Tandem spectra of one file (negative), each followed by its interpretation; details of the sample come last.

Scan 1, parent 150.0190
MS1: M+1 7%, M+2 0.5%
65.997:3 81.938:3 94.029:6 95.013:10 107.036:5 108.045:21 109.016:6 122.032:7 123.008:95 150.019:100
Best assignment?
Fragments: 95.013 C5H3O2-, 94.029 C5H4NO-. Ion formula probably C7H4NO3-. Estimated probability 0.52. Retention 0.4 min. CE 57.
Chance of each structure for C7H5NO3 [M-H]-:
- N-(3,6-dioxocyclohexa-1,4-dien-1-yl)formamide, O=CNC1=CC(=O)C=CC1=O (7%)
- 1,3-benzoxazole-4,7-diol, Oc1ccc(O)c2ocnc12 (6%)
- O=CNC1=CC(=O)C(=O)C=C1 (in silico) (5%)
- 1,3-benzoxazole-6,7-diol, Oc1ccc2ncoc2c1O (3%)
- none of these (79%)

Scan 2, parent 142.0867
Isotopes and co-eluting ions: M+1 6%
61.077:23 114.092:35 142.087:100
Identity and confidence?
The ion is C7H12NO2-. Possibly formed in the source. Estimated probability 0.98. Retention 0.5 min. CE 57.

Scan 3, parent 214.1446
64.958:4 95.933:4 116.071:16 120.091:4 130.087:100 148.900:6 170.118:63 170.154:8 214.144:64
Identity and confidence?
C11H20NO3-; most likely C11H21NO3 as [M-H]-. No structure assigned. Likely class: Carboxylic acids and derivatives. Estimated probability 0.97. Retention 0.5 min. CE 57.

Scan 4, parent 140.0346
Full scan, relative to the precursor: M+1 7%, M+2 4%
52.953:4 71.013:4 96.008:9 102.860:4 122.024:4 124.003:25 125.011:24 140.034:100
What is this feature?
C6H6NO3-; most likely C6H7NO3 as [M-H]-. No structure assigned. Estimated probability 0.75. Retention 0.5 min. CE 57.

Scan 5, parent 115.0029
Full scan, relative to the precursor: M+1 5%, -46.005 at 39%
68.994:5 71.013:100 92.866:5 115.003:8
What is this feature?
The ion is C4H3O4-. Estimated probability 0.98. Retention 0.6 min. CE 57.

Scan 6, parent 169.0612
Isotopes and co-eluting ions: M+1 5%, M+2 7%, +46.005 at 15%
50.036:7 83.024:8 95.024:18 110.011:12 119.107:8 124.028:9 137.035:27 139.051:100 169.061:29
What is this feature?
Ion formula probably C7H9N2O3-. Estimated probability 0.86. Retention 0.9 min. CE 57.

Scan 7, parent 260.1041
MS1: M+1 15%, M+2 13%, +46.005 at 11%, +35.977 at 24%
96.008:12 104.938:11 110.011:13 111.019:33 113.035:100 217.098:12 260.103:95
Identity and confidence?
Ion formula probably C13H14N3O3-. Estimated probability 0.70. Retention 0.9 min. CE 57.

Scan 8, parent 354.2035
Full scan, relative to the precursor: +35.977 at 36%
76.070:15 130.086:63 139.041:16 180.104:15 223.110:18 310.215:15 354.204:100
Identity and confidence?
C17H28N3O5-; most likely C17H29N3O5 as [M-H]-. No structure assigned. Estimated probability 0.95. Retention 1.0 min. CE 57.
Chance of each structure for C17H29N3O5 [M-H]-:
- CC(C)CC(NC(=O)C(CC(C)C)NC(=O)C1CCC(=O)N1)C(=O)O (in silico) (4%)
- CCC(C)C(NC(=O)C(CC(C)C)NC(=O)C1CCC(=O)N1)C(=O)O (in silico) (4%)
- CCC(C)C(NC(=O)C1CCC(=O)N1)C(=O)NC(CC(C)C)C(=O)O (in silico) (3%)
- CCC(C)C(NC(=O)C(NC(=O)C1CCC(=O)N1)C(C)CC)C(=O)O (in silico) (3%)
- none of these (86%)

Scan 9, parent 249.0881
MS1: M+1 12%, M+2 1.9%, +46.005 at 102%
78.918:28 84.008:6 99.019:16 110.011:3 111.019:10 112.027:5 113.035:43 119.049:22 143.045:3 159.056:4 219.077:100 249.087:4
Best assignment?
The ion is C12H13N2O4-. Likely class: Carboxylic acids and derivatives. Estimated probability 0.99. Retention 1.3 min. CE 57.

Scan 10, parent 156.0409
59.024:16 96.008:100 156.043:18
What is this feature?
C5H6N3O3-; most likely C5H7N3O3 as [M-H]-. No structure assigned. Estimated probability 0.94. Retention 1.4 min. CE 57.

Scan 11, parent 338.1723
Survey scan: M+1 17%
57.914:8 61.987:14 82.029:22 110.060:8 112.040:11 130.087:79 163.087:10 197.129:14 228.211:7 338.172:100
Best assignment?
The ion is C16H24N3O5-. Estimated probability 0.94. Retention 1.9 min. CE 57.

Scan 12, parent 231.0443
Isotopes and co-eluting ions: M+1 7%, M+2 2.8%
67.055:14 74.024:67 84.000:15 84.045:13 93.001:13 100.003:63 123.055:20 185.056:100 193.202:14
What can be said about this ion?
Main product ions: 185.056 C7H9N2O4-, 74.024 C2H4NO2-. C8H11N2O4S-; most likely C8H12N2O4S as [M-H]-. No structure assigned. Likely class: Carboxylic acids and derivatives. Estimated probability 0.95. Retention 2.0 min. CE 57.

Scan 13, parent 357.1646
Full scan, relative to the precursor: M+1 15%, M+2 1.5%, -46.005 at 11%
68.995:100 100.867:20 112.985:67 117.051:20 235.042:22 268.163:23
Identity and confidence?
The ion is C14H24F3N2O5-. This ion alone may not settle the call. Estimated probability 0.98. Retention 2.0 min. CE 57.

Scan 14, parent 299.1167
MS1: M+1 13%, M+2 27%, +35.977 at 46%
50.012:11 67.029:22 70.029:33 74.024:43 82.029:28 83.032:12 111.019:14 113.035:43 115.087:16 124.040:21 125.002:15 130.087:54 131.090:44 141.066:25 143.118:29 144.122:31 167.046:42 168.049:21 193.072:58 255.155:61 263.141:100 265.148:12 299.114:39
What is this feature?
Valylphenylalanine, CC(C)C(N)C(=O)NC(Cc1ccccc1)C(=O)O or a close isomer (C14H20N2O3, [M+Cl]-). Likely class: Carboxylic acids and derivatives. This ion alone may not settle the call. Estimated probability 0.93. Retention 2.2 min. CE 57.

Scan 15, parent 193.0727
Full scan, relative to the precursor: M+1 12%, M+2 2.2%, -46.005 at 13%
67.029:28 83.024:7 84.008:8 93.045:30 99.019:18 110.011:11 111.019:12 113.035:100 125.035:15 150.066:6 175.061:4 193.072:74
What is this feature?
The ion is C8H9N4O2-. Estimated probability 1.00. Retention 2.4 min. CE 57.

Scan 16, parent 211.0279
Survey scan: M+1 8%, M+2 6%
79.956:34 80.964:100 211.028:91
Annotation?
C6H11O6S-; most likely C6H12O6S as [M-H]-. No structure assigned. Estimated probability 0.96. Retention 2.4 min. CE 57.
Chance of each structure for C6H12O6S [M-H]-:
- CC1OC(CS(=O)(=O)O)C(O)C1O (in silico) (8%)
- CC1(C)OCC(C(O)S(=O)(=O)O)O1 (4%)
- none of these (88%)

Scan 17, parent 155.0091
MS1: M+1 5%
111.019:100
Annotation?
C5H3N2O4-; most likely C5H4N2O4 as [M-H]-. No structure assigned. Estimated probability 0.99. Retention 2.4 min. CE 57.
Chance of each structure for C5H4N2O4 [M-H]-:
- Orotic acid, O=C(O)c1cc(O)nc(O)n1 (36%)
- none of these (64%)

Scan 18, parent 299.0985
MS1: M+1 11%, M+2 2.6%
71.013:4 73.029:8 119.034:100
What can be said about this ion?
The ion is C10H19O10-. This ion alone may not settle the call. Estimated probability 0.91. Retention 2.5 min. CE 57.

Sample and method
Instrument: Thermo Q Exactive HF hybrid Orbitrap
Preparation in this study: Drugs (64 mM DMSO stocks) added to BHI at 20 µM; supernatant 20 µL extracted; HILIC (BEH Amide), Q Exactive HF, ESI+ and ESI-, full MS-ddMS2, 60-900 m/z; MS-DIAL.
Sample: treatment: Mefloquinehydrochloride; run type: medium control; dose: 20 µM; medium: Brain Heart Infusion; material: bacterial growth medium
Study: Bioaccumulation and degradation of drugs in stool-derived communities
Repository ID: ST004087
